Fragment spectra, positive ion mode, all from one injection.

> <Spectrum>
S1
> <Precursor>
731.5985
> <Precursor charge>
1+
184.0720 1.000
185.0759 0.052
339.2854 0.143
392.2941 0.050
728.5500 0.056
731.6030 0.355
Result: Composition C41H84N2O6P+; not identified further. Class: Sphingolipids. Confidence 1.00. RT = 10.5 min

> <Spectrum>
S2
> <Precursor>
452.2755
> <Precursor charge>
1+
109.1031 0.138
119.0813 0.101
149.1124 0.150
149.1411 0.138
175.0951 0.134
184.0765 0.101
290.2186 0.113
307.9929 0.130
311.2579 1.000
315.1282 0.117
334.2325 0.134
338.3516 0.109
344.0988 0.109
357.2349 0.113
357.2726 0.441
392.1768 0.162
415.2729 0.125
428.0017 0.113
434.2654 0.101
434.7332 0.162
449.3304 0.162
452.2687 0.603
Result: Level 4: C21H43NO7P+. RT = 3.9 min

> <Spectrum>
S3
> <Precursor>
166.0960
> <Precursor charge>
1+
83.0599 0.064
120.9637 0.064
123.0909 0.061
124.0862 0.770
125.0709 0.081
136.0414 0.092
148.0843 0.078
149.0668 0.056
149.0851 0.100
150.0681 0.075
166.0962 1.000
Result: Ion C8H12N3O+, likely [M+H]+ of C8H11N3O; structure open. Confidence 0.94. RT = 11.4 min.
Structure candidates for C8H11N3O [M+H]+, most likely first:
N-(4,6-dimethylpyrimidin-2-yl)acetamide, CC(=O)Nc1nc(C)cc(C)n1, p=0.05
N-(2,5-dimethylpyrimidin-4-yl)acetamide, CC(=O)Nc1nc(C)ncc1C (in silico), p=0.05
other, p=0.90

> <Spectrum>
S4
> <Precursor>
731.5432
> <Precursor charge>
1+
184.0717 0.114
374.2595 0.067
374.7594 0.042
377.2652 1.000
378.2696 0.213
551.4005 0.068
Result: Composition C42H76NaO8+; not identified further. Confidence 0.99. RT = 6.3 min

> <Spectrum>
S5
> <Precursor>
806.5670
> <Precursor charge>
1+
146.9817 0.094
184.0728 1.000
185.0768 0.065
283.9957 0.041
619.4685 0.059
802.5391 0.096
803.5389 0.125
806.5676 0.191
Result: Ion C46H81NO8P+, likely [M+H]+ of C46H80NO8P; structure open. Class: Glycerophospholipids. Confidence 0.96. RT = 11.0 min

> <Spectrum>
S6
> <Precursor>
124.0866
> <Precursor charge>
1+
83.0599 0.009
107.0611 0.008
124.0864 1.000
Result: Composition C6H10N3+; not identified further. Confidence 1.00. RT = 12.6 min

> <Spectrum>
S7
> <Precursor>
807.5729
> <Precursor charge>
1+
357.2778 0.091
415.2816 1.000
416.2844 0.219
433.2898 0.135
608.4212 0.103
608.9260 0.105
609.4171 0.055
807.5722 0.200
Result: Composition C48H80NaO8+; not identified further. Class: Steroids and steroid derivatives. Confidence 1.00. RT = 3.8 min

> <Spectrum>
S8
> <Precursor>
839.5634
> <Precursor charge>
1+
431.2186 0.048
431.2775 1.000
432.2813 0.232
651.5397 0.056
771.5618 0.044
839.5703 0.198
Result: Composition C48H80NaO10+; not identified further. Confidence 1.00. RT = 3.0 min

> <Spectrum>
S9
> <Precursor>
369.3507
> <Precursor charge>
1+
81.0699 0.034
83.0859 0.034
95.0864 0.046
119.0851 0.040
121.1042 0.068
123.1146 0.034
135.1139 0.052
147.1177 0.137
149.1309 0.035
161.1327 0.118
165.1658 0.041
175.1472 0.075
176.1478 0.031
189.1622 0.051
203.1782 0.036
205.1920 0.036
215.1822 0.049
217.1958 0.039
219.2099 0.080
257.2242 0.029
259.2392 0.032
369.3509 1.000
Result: Composition C27H45+; not identified further. Class: Steroids and steroid derivatives. Confidence 0.99. RT = 11.6 min

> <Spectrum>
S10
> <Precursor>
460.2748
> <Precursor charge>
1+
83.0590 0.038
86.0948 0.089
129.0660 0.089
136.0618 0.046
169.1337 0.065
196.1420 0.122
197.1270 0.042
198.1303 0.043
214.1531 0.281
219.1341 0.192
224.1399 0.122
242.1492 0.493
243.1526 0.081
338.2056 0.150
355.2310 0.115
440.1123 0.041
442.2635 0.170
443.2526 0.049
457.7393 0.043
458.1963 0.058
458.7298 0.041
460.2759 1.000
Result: Ion C20H38N5O7+, likely [M+H]+ of C20H37N5O7; structure open. Confidence 0.95. RT = 1.9 min

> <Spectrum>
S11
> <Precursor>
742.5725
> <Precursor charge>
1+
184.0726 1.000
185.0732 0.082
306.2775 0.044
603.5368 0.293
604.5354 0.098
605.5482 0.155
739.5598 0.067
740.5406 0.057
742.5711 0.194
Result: Lipid: PC O-34:3 (C42H80NO7P, [M+H]+). RT = 10.4 min

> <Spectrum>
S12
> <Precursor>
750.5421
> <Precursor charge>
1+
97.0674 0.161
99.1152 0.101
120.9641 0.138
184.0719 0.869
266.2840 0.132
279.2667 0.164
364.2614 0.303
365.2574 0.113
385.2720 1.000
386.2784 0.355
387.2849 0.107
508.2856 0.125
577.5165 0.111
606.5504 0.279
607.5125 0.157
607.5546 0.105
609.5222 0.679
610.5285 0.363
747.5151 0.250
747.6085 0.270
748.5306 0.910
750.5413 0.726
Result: Composition C43H77NO7P+; not identified further. Class: Glycerophospholipids. Confidence 0.93. RT = 11.9 min

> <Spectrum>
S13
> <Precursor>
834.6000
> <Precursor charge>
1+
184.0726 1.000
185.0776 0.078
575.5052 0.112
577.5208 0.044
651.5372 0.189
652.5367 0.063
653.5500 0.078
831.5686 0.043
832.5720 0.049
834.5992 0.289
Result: [M+H]+ of PC 40:6, C48H84NO8P. Confidence 0.93. RT = 10.6 min

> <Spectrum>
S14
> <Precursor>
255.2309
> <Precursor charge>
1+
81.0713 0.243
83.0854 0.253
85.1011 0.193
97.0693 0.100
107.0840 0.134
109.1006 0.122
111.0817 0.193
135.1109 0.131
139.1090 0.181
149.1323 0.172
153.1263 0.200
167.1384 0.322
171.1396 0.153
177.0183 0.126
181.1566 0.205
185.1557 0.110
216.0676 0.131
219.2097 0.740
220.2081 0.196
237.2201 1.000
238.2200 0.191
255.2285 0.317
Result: Composition C16H31O2+; not identified further. Confidence 1.00. RT = 6.7 min

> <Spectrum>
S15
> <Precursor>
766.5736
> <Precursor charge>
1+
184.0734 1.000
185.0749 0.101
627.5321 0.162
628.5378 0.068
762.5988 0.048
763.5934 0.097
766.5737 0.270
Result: Composition C44H81NO7P+; not identified further. Class: Glycerophospholipids. Confidence 0.99. RT = 9.2 min

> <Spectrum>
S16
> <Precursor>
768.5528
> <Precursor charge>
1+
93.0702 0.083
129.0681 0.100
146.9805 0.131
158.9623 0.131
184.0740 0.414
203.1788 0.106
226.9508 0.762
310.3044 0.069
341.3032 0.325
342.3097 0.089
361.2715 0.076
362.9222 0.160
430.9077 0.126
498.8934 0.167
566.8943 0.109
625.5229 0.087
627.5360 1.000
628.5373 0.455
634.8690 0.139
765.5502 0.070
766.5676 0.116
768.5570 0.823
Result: Composition C43H79NO8P+; not identified further. Class: Glycerophospholipids. Confidence 1.00. RT = 14.7 min

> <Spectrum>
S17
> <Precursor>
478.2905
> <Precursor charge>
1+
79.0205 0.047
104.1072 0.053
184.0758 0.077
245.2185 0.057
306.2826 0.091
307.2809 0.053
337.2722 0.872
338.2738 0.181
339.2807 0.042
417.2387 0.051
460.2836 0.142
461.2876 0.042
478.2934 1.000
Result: Composition C23H45NO7P+; not identified further. Class: Glycerophospholipids. Confidence 0.96. RT = 4.1 min

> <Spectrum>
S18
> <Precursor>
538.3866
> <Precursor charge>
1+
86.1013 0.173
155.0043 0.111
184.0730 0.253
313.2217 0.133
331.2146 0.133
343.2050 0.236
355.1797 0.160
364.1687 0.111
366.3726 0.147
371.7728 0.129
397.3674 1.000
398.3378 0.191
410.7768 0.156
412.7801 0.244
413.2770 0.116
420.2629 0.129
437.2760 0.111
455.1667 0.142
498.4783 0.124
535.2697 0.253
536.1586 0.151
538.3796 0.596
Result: Precursor ion composition C27H57NO7P+; no structure assigned. RT = 7.7 min

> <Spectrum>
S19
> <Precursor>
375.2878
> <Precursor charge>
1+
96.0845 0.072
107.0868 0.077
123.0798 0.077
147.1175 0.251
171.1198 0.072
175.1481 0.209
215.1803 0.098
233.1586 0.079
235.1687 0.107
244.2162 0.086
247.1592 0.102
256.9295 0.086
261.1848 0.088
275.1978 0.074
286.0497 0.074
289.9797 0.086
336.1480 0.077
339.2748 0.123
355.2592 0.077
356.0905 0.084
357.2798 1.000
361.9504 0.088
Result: Composition C24H39O3+; not identified further. Class: Steroids and steroid derivatives. Confidence 0.91. RT = 3.4 min

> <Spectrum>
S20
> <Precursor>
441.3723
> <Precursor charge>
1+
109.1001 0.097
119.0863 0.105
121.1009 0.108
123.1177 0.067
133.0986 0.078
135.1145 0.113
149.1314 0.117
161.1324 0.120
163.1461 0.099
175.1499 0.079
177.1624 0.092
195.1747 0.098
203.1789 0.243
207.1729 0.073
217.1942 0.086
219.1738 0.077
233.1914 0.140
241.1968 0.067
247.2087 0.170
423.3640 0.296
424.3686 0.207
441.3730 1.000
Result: Composition C30H49O2+; not identified further. Class: Prenol lipids. Confidence 1.00. RT = 5.6 min

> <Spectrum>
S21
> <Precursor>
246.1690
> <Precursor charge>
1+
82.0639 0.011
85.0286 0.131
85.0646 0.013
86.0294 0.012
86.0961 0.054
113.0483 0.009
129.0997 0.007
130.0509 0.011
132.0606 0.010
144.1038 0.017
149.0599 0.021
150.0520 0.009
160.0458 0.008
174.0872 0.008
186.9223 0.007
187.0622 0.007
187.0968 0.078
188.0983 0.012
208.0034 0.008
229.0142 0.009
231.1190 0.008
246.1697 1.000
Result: Composition C12H24NO4+; not identified further. Confidence 0.99. RT = 2.0 min

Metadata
Organism or sample type: Mus musculus
Mass spectrometer: maXis
Data set: CalTech murine model autism study
Keywords: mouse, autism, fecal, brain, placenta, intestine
